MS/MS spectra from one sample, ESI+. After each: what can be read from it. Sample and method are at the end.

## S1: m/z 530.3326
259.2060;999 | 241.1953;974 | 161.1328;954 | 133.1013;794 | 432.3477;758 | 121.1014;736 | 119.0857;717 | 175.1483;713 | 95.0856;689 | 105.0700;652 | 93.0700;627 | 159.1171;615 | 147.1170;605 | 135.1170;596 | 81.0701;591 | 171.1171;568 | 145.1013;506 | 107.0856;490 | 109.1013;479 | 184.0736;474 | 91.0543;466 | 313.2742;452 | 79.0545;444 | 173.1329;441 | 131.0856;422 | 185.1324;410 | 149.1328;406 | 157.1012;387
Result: Level 4: C27H48NO9+. RT 9.7 min.
Annotated peaks: 79.0545 C6H7+; 81.0701 C6H9+; 91.0543 C7H7+; 93.0700 C7H9+; 95.0856 C7H11+; 105.0700 C8H9+; 107.0856 C8H11+; 109.1013 C8H13+; 119.0857 C9H11+; 131.0856 C10H11+; 135.1170 C10H15+; 147.1170 C11H15+; 149.1328 C11H17+; 157.1012 C12H13+; 159.1171 C12H15+; 161.1328 C12H17+; 171.1171 C13H15+; 173.1329 C13H17+; 175.1483 C13H19+; 184.0736 C9H12O4+•; 185.1324 C14H17+; 241.1953 C18H25+; 259.2060 C18H27O+; 313.2742 C19H37O3+

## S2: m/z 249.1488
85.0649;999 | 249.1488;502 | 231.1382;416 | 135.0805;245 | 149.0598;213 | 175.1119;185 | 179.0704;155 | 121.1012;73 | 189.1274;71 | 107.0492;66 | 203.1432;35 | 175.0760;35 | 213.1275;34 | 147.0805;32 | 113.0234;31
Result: Likely formula C15H20O3 ([M+H]+, ion C15H21O3+). RT 9.7 min.
Annotated peaks: 85.0649 C5H9O+; 107.0492 C7H7O+; 135.0805 C9H11O+; 149.0598 C9H9O2+; 175.1119 C12H15O+ (loss of C3H6O2); 179.0704 C10H11O3+ (loss of C5H10); 189.1274 C13H17O+ (loss of C2H4O2); 231.1382 C15H19O2+ (loss of H2O); 249.1488 precursor

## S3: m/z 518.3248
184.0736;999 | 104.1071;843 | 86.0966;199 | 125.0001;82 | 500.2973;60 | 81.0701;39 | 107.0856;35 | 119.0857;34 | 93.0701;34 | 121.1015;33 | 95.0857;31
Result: Fragments are those of a lysophosphatidylcholine. Mass fits LPC 18:3, C26H48NO7P, as [M+H]+. RT 9.7 min.
Annotated peaks: 86.0966 C5H12N+; 104.1071 C5H14NO+; 125.0001 C2H6O4P+; 184.0736 C5H15NO4P+

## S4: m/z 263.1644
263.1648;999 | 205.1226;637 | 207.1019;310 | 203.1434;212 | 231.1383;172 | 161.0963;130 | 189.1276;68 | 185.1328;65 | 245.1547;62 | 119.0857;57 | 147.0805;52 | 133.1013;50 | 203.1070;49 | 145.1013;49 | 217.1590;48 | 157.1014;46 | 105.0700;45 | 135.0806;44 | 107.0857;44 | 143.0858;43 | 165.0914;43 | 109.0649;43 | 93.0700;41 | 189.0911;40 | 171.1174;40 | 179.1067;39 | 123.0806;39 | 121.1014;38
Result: Composition C16H23O3+; not identified further. RT 9.7 min.
Annotated peaks: 93.0700 C7H9+; 105.0700 C8H9+; 107.0857 C8H11+; 109.0649 C7H9O+; 119.0857 C9H11+; 123.0806 C8H11O+; 135.0806 C9H11O+; 143.0858 C11H11+; 147.0805 C10H11O+; 157.1014 C12H13+; 161.0963 C11H13O+; 165.0914 C10H13O2+ (loss of C6H10O); 171.1174 C13H15+ (loss of C3H8O3); 179.1067 C11H15O2+ (loss of C5H8O); 185.1328 C14H17+ (loss of C2H6O3); 189.0911 C12H13O2+ (loss of C4H10O); 189.1276 C13H17O+ (loss of C3H6O2); 203.1070 C13H15O2+ (loss of C3H8O); 203.1434 C14H19O+ (loss of C2H4O2); 205.1226 C13H17O2+ (loss of C3H6O); 207.1019 C12H15O3+ (loss of C4H8); 217.1590 C15H21O+ (loss of CH2O2); 231.1383 C15H19O2+ (loss of CH4O); 245.1547 C16H21O2+ (loss of H2O); 263.1648 precursor

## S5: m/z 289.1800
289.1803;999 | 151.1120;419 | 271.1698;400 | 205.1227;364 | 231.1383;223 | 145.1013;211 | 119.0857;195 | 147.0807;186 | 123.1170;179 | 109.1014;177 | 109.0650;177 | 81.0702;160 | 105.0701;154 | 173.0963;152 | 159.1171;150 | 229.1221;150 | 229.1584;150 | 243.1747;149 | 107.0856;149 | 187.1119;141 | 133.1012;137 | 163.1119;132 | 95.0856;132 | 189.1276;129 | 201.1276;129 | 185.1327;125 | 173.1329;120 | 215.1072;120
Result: Composition C18H25O3+; not identified further. RT 9.7 min.
Annotated peaks: 81.0702 C6H9+; 95.0856 C7H11+; 105.0701 C8H9+; 107.0856 C8H11+; 109.0650 C7H9O+; 109.1014 C8H13+; 119.0857 C9H11+; 123.1170 C9H15+; 147.0807 C10H11O+; 151.1120 C10H15O+; 159.1171 C12H15+; 163.1119 C11H15O+; 173.0963 C12H13O+; 173.1329 C13H17+; 185.1327 C14H17+; 187.1119 C13H15O+; 189.1276 C13H17O+; 201.1276 C14H17O+ (loss of C4H8O2); 205.1227 C13H17O2+ (loss of C5H8O); 215.1072 C14H15O2+ (loss of C4H10O); 229.1221 C15H17O2+ (loss of C3H8O); 229.1584 C16H21O+ (loss of C2H4O2); 231.1383 C15H19O2+ (loss of C3H6O); 243.1747 C17H23O+ (loss of CH2O2); 271.1698 C18H23O2+ (loss of H2O); 289.1803 precursor

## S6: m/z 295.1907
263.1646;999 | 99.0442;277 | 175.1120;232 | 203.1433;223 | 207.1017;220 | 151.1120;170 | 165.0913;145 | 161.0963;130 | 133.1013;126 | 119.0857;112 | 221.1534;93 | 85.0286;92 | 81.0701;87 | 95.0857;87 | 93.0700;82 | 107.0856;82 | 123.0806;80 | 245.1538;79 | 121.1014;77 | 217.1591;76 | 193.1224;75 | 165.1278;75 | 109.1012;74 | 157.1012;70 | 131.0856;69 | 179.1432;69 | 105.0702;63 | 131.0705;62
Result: Composition C17H27O4+; not identified further. RT 9.8 min.
Annotated peaks: 81.0701 C6H9+; 85.0286 C4H5O2+; 93.0700 C7H9+; 95.0857 C7H11+; 99.0442 C5H7O2+; 105.0702 C8H9+; 107.0856 C8H11+; 109.1012 C8H13+; 119.0857 C9H11+; 123.0806 C8H11O+; 131.0705 C6H11O3+; 131.0856 C10H11+; 151.1120 C10H15O+; 157.1012 C12H13+; 161.0963 C11H13O+; 165.0913 C10H13O2+; 165.1278 C11H17O+; 175.1120 C12H15O+; 179.1432 C12H19O+; 193.1224 C12H17O2+; 203.1433 C14H19O+ (loss of C3H8O3); 207.1017 C12H15O3+ (loss of C5H12O); 217.1591 C15H21O+ (loss of C2H6O3); 221.1534 C14H21O2+ (loss of C3H6O2); 245.1538 C16H21O2+ (loss of CH6O2); 263.1646 C16H23O3+ (loss of CH4O)

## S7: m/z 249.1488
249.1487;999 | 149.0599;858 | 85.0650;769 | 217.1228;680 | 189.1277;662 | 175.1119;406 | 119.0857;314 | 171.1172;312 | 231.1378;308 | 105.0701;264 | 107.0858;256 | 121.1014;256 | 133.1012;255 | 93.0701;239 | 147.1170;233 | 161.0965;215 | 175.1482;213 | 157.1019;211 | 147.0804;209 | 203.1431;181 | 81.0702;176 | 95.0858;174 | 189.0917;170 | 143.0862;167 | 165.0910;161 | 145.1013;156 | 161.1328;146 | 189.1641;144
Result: Composition C15H21O3+; not identified further. RT 9.8 min.
Chance of each structure for C15H20O3 [M+H]+: 0.07 1-(4-ethoxyphenyl)-2-(1-methoxycyclobutyl)ethanone, CCOc1ccc(C(=O)CC2(OC)CCC2)cc1; 0.03 1-(3-ethoxyphenyl)-2-(1-methoxycyclobutyl)ethanone, CCOc1cccc(C(=O)CC2(OC)CCC2)c1; 0.90 none of these
Annotated peaks: 81.0702 C6H9+; 85.0650 C5H9O+; 93.0701 C7H9+; 95.0858 C7H11+; 105.0701 C8H9+; 107.0858 C8H11+; 119.0857 C9H11+; 143.0862 C11H11+; 147.0804 C10H11O+; 147.1170 C11H15+; 149.0599 C9H9O2+; 157.1019 C12H13+ (loss of C3H8O3); 161.0965 C11H13O+ (loss of C4H8O2); 161.1328 C12H17+ (loss of C3H4O3); 165.0910 C10H13O2+ (loss of C5H8O); 171.1172 C13H15+ (loss of C2H6O3); 175.1119 C12H15O+ (loss of C3H6O2); 175.1482 C13H19+ (loss of C2H2O3); 189.0917 C12H13O2+ (loss of C3H8O); 189.1277 C13H17O+ (loss of C2H4O2); 203.1431 C14H19O+ (loss of CH2O2); 217.1228 C14H17O2+ (loss of CH4O); 231.1378 C15H19O2+ (loss of H2O); 249.1487 precursor

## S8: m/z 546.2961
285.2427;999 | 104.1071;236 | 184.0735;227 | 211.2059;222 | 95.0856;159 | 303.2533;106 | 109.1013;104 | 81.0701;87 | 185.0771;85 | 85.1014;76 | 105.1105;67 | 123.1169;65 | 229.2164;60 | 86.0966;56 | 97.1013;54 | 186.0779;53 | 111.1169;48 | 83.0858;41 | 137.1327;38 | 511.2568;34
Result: Composition C23H48NO11S+; not identified further. Class: Glycerolipids. RT 9.9 min.
Annotated peaks: 81.0701 C6H9+; 83.0858 C6H11+; 85.1014 C6H13+; 95.0856 C7H11+; 97.1013 C7H13+; 109.1013 C8H13+; 111.1169 C8H15+; 123.1169 C9H15+; 184.0735 C9H12O4+•; 211.2059 C14H27O+; 229.2164 C14H29O2+; 285.2427 C17H33O3+; 303.2533 C17H35O4+

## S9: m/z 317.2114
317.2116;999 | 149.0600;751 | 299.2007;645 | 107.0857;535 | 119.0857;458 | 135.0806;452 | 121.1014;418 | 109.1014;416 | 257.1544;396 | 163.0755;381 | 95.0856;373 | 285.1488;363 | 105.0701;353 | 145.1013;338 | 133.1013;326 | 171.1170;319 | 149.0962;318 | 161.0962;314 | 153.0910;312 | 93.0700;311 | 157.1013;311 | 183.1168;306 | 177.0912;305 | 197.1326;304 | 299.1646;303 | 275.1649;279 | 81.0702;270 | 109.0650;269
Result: Composition C20H29O3+; not identified further. RT 9.9 min.
Annotated peaks: 81.0702 C6H9+; 93.0700 C7H9+; 95.0856 C7H11+; 105.0701 C8H9+; 107.0857 C8H11+; 109.0650 C7H9O+; 109.1014 C8H13+; 119.0857 C9H11+; 135.0806 C9H11O+; 149.0600 C9H9O2+; 149.0962 C10H13O+; 153.0910 C9H13O2+; 157.1013 C12H13+; 161.0962 C11H13O+; 163.0755 C10H11O2+; 171.1170 C13H15+; 177.0912 C11H13O2+; 183.1168 C14H15+; 197.1326 C15H17+; 257.1544 C17H21O2+ (loss of C3H8O); 275.1649 C17H23O3+ (loss of C3H6); 299.2007 C20H27O2+ (loss of H2O); 317.2116 precursor

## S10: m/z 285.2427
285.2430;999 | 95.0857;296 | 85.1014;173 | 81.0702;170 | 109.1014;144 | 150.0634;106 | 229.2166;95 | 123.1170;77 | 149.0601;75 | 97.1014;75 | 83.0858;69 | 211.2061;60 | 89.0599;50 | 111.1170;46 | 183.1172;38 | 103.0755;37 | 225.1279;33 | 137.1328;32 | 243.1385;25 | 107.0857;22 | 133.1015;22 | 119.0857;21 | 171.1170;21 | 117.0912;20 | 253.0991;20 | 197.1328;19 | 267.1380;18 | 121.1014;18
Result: Composition C17H33O3+; not identified further. Possibly formed in the source. RT 9.9 min.
Annotated peaks: 81.0702 C6H9+; 83.0858 C6H11+; 85.1014 C6H13+; 95.0857 C7H11+; 97.1014 C7H13+; 103.0755 C5H11O2+; 107.0857 C8H11+; 109.1014 C8H13+; 111.1170 C8H15+; 117.0912 C6H13O2+; 119.0857 C9H11+; 123.1170 C9H15+; 137.1328 C10H17+; 211.2061 C14H27O+ (loss of C3H6O2); 229.2166 C14H29O2+ (loss of C3H4O); 285.2430 precursor

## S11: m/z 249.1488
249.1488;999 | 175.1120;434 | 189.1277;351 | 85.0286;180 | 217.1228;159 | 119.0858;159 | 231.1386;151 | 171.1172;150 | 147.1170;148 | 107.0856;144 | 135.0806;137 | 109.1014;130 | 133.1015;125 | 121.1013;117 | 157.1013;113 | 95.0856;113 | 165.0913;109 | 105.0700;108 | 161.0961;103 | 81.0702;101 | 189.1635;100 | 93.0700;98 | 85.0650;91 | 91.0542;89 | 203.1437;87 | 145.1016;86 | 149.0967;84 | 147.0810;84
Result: Composition C15H21O3+; not identified further. RT 10.0 min.
Annotated peaks: 81.0702 C6H9+; 85.0286 C4H5O2+; 85.0650 C5H9O+; 91.0542 C7H7+; 93.0700 C7H9+; 95.0856 C7H11+; 105.0700 C8H9+; 107.0856 C8H11+; 109.1014 C8H13+; 119.0858 C9H11+; 135.0806 C9H11O+; 147.0810 C10H11O+; 147.1170 C11H15+; 149.0967 C10H13O+; 157.1013 C12H13+ (loss of C3H8O3); 161.0961 C11H13O+ (loss of C4H8O2); 165.0913 C10H13O2+ (loss of C5H8O); 171.1172 C13H15+ (loss of C2H6O3); 175.1120 C12H15O+ (loss of C3H6O2); 189.1277 C13H17O+ (loss of C2H4O2); 203.1437 C14H19O+ (loss of CH2O2); 217.1228 C14H17O2+ (loss of CH4O); 231.1386 C15H19O2+ (loss of H2O); 249.1488 precursor

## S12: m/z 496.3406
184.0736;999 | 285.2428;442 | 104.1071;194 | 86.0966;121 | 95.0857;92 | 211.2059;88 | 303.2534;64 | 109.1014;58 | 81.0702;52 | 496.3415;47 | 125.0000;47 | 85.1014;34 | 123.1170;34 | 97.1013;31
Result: lysophosphatidylcholine; LPC 16:0; C24H50NO7P; [M+H]+. RT 10.0 min.
Annotated peaks: 81.0702 C6H9+; 86.0966 C5H12N+; 95.0857 C7H11+; 104.1071 C5H14NO+; 109.1014 C8H13+; 125.0000 C2H6O4P+; 184.0736 C5H15NO4P+; 211.2059 C14H27O+; 285.2428 C17H33O3+; 303.2534 C17H35O4+; 496.3415 precursor

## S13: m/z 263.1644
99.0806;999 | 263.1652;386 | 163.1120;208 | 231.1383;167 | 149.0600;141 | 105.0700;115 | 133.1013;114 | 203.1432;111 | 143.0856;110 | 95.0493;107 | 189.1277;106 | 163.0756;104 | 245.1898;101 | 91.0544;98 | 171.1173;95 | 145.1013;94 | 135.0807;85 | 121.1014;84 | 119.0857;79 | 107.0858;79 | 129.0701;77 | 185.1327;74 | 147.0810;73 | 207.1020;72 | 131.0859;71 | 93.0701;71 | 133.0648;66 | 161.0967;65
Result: Composition C16H23O3+; not identified further. RT 10.0 min.
Annotated peaks: 91.0544 C7H7+; 93.0701 C7H9+; 95.0493 C6H7O+; 99.0806 C6H11O+; 105.0700 C8H9+; 107.0858 C8H11+; 119.0857 C9H11+; 129.0701 C10H9+; 131.0859 C10H11+; 133.0648 C9H9O+; 135.0807 C9H11O+; 143.0856 C11H11+; 147.0810 C10H11O+; 149.0600 C9H9O2+; 161.0967 C11H13O+; 163.0756 C10H11O2+; 163.1120 C11H15O+; 171.1173 C13H15+ (loss of C3H8O3); 185.1327 C14H17+ (loss of C2H6O3); 189.1277 C13H17O+ (loss of C3H6O2); 203.1432 C14H19O+ (loss of C2H4O2); 207.1020 C12H15O3+ (loss of C4H8); 231.1383 C15H19O2+ (loss of CH4O); 263.1652 precursor

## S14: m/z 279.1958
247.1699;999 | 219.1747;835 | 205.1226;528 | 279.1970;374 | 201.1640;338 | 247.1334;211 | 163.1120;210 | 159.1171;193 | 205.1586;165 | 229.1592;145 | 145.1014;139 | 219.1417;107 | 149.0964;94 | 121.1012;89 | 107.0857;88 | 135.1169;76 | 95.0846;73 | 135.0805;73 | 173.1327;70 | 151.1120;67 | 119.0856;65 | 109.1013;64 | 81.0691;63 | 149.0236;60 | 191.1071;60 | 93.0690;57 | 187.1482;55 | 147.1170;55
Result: Level 3: related to the [M+H]+ ion of Methyl jasmonate, CCC=CCC1C(=O)CCC1CC(=O)OC, with +C4H6 (+54.0470 Da). So [M+H]+ of C17H26O3. The formula is firmer than the structure. RT 10.1 min.
Annotated peaks: 81.0691 C6H9+; 107.0857 C8H11+; 109.1013 C8H13+; 119.0856 C9H11+; 135.1169 C10H15+; 147.1170 C11H15+; 149.0964 C10H13O+; 151.1120 C10H15O+; 159.1171 C12H15+; 163.1120 C11H15O+; 173.1327 C13H17+; 187.1482 C14H19+ (loss of C3H8O3); 191.1071 C12H15O2+ (loss of C5H12O); 201.1640 C15H21+ (loss of C2H6O3); 205.1226 C13H17O2+ (loss of C4H10O); 205.1586 C14H21O+ (loss of C3H6O2); 219.1747 C15H23O+ (loss of C2H4O2); 229.1592 C16H21O+ (loss of CH6O2); 247.1699 C16H23O2+ (loss of CH4O); 279.1970 precursor

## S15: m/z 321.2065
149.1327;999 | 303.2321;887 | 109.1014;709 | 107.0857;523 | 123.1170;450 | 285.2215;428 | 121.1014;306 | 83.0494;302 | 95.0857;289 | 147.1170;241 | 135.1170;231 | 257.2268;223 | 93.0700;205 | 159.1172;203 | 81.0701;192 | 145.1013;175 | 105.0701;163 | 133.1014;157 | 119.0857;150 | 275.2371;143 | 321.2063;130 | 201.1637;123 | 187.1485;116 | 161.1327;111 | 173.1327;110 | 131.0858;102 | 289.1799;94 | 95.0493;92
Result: Composition C19H29O4+; not identified further. RT 10.1 min.
Annotated peaks: 81.0701 C6H9+; 83.0494 C5H7O+; 93.0700 C7H9+; 95.0493 C6H7O+; 95.0857 C7H11+; 105.0701 C8H9+; 107.0857 C8H11+; 109.1014 C8H13+; 119.0857 C9H11+; 123.1170 C9H15+; 131.0858 C10H11+; 135.1170 C10H15+; 147.1170 C11H15+; 149.1327 C11H17+; 159.1172 C12H15+; 161.1327 C12H17+; 173.1327 C13H17+; 187.1485 C14H19+; 201.1637 C15H21+; 289.1799 C18H25O3+ (loss of CH4O); 321.2063 precursor

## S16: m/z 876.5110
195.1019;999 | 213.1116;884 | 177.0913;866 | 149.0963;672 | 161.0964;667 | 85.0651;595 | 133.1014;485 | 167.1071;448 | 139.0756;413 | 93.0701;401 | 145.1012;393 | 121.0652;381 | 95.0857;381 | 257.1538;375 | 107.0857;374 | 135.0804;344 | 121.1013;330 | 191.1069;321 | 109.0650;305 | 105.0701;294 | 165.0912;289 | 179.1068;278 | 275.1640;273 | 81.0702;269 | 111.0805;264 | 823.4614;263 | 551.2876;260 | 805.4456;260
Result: Composition C47H74NO14+; not identified further. RT 10.2 min.
Annotated peaks: 81.0702 C6H9+; 85.0651 C5H9O+; 93.0701 C7H9+; 95.0857 C7H11+; 105.0701 C8H9+; 107.0857 C8H11+; 109.0650 C7H9O+; 111.0805 C7H11O+; 121.0652 C8H9O+; 135.0804 C9H11O+; 139.0756 C8H11O2+; 149.0963 C10H13O+; 161.0964 C11H13O+; 165.0912 C10H13O2+; 167.1071 C10H15O2+; 177.0913 C11H13O2+; 179.1068 C11H15O2+; 191.1069 C12H15O2+; 195.1019 C11H15O3+; 213.1116 C11H17O4+; 257.1538 C17H21O2+; 275.1640 C17H23O3+; 551.2876 C32H41NO7+•; 823.4614 C47H67O12+ (loss of 2 H2O + NH3)

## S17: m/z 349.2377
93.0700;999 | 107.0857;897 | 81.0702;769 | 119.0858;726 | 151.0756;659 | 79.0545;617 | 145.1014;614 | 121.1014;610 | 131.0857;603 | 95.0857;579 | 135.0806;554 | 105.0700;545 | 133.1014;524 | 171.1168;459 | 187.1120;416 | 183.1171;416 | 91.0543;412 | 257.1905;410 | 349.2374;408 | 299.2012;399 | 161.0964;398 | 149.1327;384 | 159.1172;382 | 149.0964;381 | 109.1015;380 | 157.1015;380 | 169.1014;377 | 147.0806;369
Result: Likely formula C21H32O4 ([M+H]+, ion C21H33O4+). RT 10.2 min.
Annotated peaks: 79.0545 C6H7+; 81.0702 C6H9+; 91.0543 C7H7+; 93.0700 C7H9+; 95.0857 C7H11+; 105.0700 C8H9+; 107.0857 C8H11+; 109.1015 C8H13+; 119.0858 C9H11+; 131.0857 C10H11+; 135.0806 C9H11O+; 147.0806 C10H11O+; 149.0964 C10H13O+; 149.1327 C11H17+; 151.0756 C9H11O2+; 157.1015 C12H13+; 159.1172 C12H15+; 161.0964 C11H13O+; 169.1014 C13H13+; 171.1168 C13H15+; 183.1171 C14H15+; 187.1120 C13H15O+; 257.1905 C18H25O+ (loss of C3H8O3); 299.2012 C20H27O2+ (loss of CH6O2); 349.2374 precursor

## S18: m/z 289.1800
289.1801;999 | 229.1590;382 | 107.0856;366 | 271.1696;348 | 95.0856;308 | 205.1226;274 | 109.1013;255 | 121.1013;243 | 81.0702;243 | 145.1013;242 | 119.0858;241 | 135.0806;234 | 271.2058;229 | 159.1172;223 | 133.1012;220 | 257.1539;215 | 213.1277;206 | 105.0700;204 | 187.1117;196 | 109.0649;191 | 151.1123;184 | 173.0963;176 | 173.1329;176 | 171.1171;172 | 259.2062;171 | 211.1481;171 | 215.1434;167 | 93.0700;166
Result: Composition C18H25O3+; not identified further. RT 10.2 min.
Annotated peaks: 81.0702 C6H9+; 93.0700 C7H9+; 95.0856 C7H11+; 105.0700 C8H9+; 107.0856 C8H11+; 109.0649 C7H9O+; 109.1013 C8H13+; 119.0858 C9H11+; 135.0806 C9H11O+; 151.1123 C10H15O+; 159.1172 C12H15+; 171.1171 C13H15+; 173.0963 C12H13O+; 173.1329 C13H17+; 187.1117 C13H15O+; 205.1226 C13H17O2+ (loss of C5H8O); 211.1481 C16H19+ (loss of C2H6O3); 213.1277 C15H17O+ (loss of C3H8O2); 215.1434 C15H19O+ (loss of C3H6O2); 229.1590 C16H21O+ (loss of C2H4O2); 257.1539 C17H21O2+ (loss of CH4O); 271.1696 C18H23O2+ (loss of H2O); 289.1801 precursor

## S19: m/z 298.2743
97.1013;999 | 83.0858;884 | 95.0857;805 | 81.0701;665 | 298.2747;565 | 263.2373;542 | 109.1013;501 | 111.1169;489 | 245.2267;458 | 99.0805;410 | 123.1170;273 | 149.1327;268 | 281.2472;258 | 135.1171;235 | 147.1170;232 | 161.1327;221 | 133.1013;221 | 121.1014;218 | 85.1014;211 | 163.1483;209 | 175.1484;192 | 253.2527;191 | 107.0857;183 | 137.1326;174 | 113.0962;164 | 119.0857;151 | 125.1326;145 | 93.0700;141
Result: Composition C18H36NO2+; not identified further. Class: Fatty Acyls. RT 10.3 min.
Annotated peaks: 81.0701 C6H9+; 83.0858 C6H11+; 85.1014 C6H13+; 93.0700 C7H9+; 95.0857 C7H11+; 97.1013 C7H13+; 99.0805 C6H11O+; 107.0857 C8H11+; 109.1013 C8H13+; 111.1169 C8H15+; 113.0962 C7H13O+; 119.0857 C9H11+; 123.1170 C9H15+; 125.1326 C9H17+; 135.1171 C10H15+; 137.1326 C10H17+; 147.1170 C11H15+; 149.1327 C11H17+; 161.1327 C12H17+; 163.1483 C12H19+; 245.2267 C18H29+ (loss of 2 H2O + NH3); 253.2527 C17H33O+ (loss of CH3NO); 263.2373 C18H31O+ (loss of H2O + NH3); 281.2472 C18H33O2+ (loss of NH3); 298.2747 precursor

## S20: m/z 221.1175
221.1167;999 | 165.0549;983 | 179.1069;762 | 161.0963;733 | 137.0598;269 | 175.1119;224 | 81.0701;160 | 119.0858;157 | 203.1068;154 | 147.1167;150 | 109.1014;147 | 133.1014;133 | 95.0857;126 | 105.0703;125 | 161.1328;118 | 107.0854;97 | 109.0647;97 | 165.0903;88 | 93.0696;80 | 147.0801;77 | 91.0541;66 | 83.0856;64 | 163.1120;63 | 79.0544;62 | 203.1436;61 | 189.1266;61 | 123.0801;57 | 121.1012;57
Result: Composition C13H17O3+; not identified further. RT 10.3 min.
Annotated peaks: 79.0544 C6H7+; 81.0701 C6H9+; 83.0856 C6H11+; 91.0541 C7H7+; 93.0696 C7H9+; 95.0857 C7H11+; 105.0703 C8H9+; 107.0854 C8H11+; 109.0647 C7H9O+; 109.1014 C8H13+; 119.0858 C9H11+; 123.0801 C8H11O+ (loss of C5H6O2); 137.0598 C8H9O2+ (loss of C5H8O); 147.0801 C10H11O+ (loss of C3H6O2); 147.1167 C11H15+ (loss of C2H2O3); 161.0963 C11H13O+ (loss of C2H4O2); 163.1120 C11H15O+ (loss of C2H2O2); 165.0549 C9H9O3+ (loss of C4H8); 165.0903 C10H13O2+ (loss of C3H4O); 175.1119 C12H15O+ (loss of CH2O2); 179.1069 C11H15O2+ (loss of C2H2O); 203.1068 C13H15O2+ (loss of H2O); 221.1167 precursor

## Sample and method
Source given for the study: Ocean Environmental Samples
Mass spectrometer: Q Exactive
Run details: method: Q Exactive; setting: ocean, CCE P2107 cruise
Study: 220420 CCEP2107JA EnvMetabOrbi
Accession: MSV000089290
